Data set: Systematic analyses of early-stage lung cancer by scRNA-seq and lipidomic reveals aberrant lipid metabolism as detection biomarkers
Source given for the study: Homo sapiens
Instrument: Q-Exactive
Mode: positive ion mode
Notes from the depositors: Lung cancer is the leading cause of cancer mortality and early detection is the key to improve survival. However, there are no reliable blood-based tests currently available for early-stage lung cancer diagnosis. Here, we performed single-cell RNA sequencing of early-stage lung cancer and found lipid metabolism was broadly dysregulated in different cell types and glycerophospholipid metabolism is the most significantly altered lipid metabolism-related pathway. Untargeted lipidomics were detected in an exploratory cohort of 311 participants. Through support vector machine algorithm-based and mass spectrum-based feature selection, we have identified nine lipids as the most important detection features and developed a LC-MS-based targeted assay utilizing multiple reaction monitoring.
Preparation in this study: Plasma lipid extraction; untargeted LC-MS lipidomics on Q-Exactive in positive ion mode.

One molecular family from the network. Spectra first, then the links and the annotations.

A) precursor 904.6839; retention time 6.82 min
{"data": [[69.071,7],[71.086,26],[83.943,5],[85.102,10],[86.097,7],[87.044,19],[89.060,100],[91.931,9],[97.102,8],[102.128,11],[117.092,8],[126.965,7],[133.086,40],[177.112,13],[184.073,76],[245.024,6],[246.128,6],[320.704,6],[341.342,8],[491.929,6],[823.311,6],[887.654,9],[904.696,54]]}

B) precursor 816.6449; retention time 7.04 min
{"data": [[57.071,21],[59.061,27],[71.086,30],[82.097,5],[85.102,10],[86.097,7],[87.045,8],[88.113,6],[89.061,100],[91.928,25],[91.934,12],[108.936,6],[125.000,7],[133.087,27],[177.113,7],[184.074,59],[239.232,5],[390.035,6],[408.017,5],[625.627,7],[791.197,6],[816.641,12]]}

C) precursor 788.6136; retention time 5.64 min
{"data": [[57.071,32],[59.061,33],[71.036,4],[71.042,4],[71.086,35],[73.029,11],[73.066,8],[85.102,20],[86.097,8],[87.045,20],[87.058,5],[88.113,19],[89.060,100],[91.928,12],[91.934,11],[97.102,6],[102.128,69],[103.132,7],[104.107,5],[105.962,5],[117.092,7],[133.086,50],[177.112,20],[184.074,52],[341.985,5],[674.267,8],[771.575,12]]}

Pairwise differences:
C to B: +28.031, +C2H4
C to A: +116.070, +C9H8

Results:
B: PC 38:1, C46H90NO8P, [M+H]+; phosphatidylcholine by its class-specific fragments.
C: [M+H]+ of PC 36:1, C44H86NO8P (rule-based lipid annotation).
A: Fragment formulas: 184.073 C5H15NO4P+, 102.128 C6H16N+, 87.044 C4H7O2+, 71.086 C5H11+. Formula only (level 4): ion C53H95NO8P+; adduct uncertain.
